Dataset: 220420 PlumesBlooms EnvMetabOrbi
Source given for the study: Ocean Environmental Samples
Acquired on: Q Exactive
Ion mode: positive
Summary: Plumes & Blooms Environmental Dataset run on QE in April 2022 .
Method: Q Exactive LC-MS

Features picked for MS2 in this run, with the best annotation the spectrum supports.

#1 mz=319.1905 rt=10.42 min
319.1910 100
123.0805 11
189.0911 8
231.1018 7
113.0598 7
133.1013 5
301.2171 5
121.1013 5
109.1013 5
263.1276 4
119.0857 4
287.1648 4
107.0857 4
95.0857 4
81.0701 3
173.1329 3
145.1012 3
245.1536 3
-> The ion is C19H27O4+.
Peak formulas, by exact mass: m/z 81.0701 C6H9+; m/z 95.0857 C7H11+; m/z 107.0857 C8H11+; m/z 109.1013 C8H13+; m/z 113.0598 C6H9O2+; m/z 119.0857 C9H11+; m/z 121.1013 C9H13+; m/z 123.0805 C8H11O+; m/z 133.1013 C10H13+; m/z 145.1012 C11H13+; m/z 173.1329 C13H17+; m/z 189.0911 C12H13O2+; m/z 231.1018 C14H15O3+; m/z 245.1536 C16H21O2+; m/z 263.1276 C15H19O4+; m/z 287.1648 C18H23O3+; m/z 319.1910 C19H27O4+ precursor

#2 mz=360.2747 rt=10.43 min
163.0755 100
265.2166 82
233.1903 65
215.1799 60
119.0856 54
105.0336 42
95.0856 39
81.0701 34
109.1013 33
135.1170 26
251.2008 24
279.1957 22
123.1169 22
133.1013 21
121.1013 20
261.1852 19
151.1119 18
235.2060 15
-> The ion is C19H38NO5+.
Peak formulas, by exact mass: m/z 81.0701 C6H9+; m/z 95.0856 C7H11+; m/z 105.0336 C7H5O+; m/z 109.1013 C8H13+; m/z 119.0856 C9H11+; m/z 121.1013 C9H13+; m/z 123.1169 C9H15+; m/z 133.1013 C10H13+; m/z 135.1170 C10H15+; m/z 151.1119 C10H15O+; m/z 163.0755 C10H11O2+; m/z 215.1799 C16H23+; m/z 233.1903 C16H25O+; m/z 235.2060 C16H27O+; m/z 251.2008 C16H27O2+; m/z 261.1852 C17H25O2+; m/z 265.2166 C17H29O2+; m/z 279.1957 C17H27O3+

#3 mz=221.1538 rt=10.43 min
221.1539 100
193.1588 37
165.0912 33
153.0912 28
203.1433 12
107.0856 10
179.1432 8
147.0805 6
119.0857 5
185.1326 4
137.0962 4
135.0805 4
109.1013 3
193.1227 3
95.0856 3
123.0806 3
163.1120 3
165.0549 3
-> The ion is C14H21O2+.
Peak formulas, by exact mass: m/z 95.0856 C7H11+; m/z 107.0856 C8H11+; m/z 109.1013 C8H13+; m/z 119.0857 C9H11+; m/z 123.0806 C8H11O+; m/z 135.0805 C9H11O+; m/z 137.0962 C9H13O+; m/z 147.0805 C10H11O+; m/z 153.0912 C9H13O2+; m/z 163.1120 C11H15O+; m/z 165.0912 C10H13O2+; m/z 179.1432 C12H19O+; m/z 185.1326 C14H17+; m/z 193.1227 C12H17O2+; m/z 193.1588 C13H21O+; m/z 203.1433 C14H19O+; m/z 221.1539 C14H21O2+ precursor

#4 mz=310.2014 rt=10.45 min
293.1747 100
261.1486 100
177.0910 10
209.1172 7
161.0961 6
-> The ion is C17H28NO4+.
Peak formulas, by exact mass: m/z 161.0961 C11H13O+; m/z 177.0910 C11H13O2+; m/z 209.1172 C12H17O3+; m/z 261.1486 C16H21O3+; m/z 293.1747 C17H25O4+

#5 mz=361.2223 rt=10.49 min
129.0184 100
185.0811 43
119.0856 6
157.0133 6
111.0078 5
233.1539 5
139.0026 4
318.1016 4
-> [M+H]+ of C18H32O7: Tributyl citrate, CCCCOC(=O)CC(O)(CC(=O)OCCCC)C(=O)OCCCC, or an isomer much like it.
Ranked candidates for C18H32O7 [M+H]+: Tributyl citrate, CCCCOC(=O)CC(O)(CC(=O)OCCCC)C(=O)OCCCC (29%); tris(2-methylpropyl) 2-hydroxypropane-1,2,3-tricarboxylate, CC(C)COC(=O)CC(O)(CC(=O)OCC(C)C)C(=O)OCC(C)C (4%); not listed (67%)
Peak formulas, by exact mass: m/z 111.0078 C5H3O3+; m/z 119.0856 C9H11+; m/z 129.0184 C5H5O4+; m/z 157.0133 C6H5O5+; m/z 185.0811 C9H13O4+; m/z 233.1539 C15H21O2+

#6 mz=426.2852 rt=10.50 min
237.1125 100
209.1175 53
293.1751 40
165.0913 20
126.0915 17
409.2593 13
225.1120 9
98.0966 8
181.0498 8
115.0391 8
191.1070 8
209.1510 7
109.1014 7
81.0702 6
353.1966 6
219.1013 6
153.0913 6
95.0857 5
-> The ion is C23H40NO6+.
Peak formulas, by exact mass: m/z 81.0702 C6H9+; m/z 95.0857 C7H11+; m/z 109.1014 C8H13+; m/z 115.0391 C5H7O3+; m/z 153.0913 C9H13O2+; m/z 165.0913 C10H13O2+; m/z 181.0498 C9H9O4+; m/z 191.1070 C12H15O2+; m/z 209.1175 C12H17O3+; m/z 219.1013 C13H15O3+; m/z 225.1120 C12H17O4+; m/z 237.1125 C13H17O4+; m/z 293.1751 C17H25O4+; m/z 353.1966 C19H29O6+; m/z 409.2593 C23H37O6+

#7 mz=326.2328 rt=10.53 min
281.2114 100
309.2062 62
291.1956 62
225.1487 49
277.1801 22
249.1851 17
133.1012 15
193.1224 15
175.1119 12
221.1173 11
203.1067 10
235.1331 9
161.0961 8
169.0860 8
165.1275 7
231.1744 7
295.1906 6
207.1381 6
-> Ion C18H32NO4+, likely [M+NH4]+ of C18H28O4; structure open.
Peak formulas, by exact mass: m/z 133.1012 C10H13+; m/z 161.0961 C11H13O+; m/z 165.1275 C11H17O+; m/z 169.0860 C9H13O3+; m/z 175.1119 C12H15O+; m/z 193.1224 C12H17O2+; m/z 207.1381 C13H19O2+; m/z 225.1487 C13H21O3+; m/z 231.1744 C16H23O+; m/z 249.1851 C16H25O2+; m/z 277.1801 C17H25O3+; m/z 281.2114 C17H29O3+; m/z 291.1956 C18H27O3+; m/z 295.1906 C17H27O4+; m/z 309.2062 C18H29O4+

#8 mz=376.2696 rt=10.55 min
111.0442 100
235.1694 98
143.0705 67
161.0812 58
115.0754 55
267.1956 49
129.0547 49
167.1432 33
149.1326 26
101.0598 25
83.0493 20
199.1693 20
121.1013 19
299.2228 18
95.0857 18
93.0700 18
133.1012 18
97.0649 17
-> Ion C19H38NO6+, likely [M+NH4]+ of C19H34O6; structure open.
Peak formulas, by exact mass: m/z 83.0493 C5H7O+; m/z 93.0700 C7H9+; m/z 95.0857 C7H11+; m/z 97.0649 C6H9O+; m/z 101.0598 C5H9O2+; m/z 111.0442 C6H7O2+; m/z 115.0754 C6H11O2+; m/z 121.1013 C9H13+; m/z 129.0547 C6H9O3+; m/z 133.1012 C10H13+; m/z 143.0705 C7H11O3+; m/z 149.1326 C11H17+; m/z 161.0812 C7H13O4+; m/z 167.1432 C11H19O+; m/z 199.1693 C12H23O2+; m/z 267.1956 C16H27O3+; m/z 299.2228 C17H31O4+
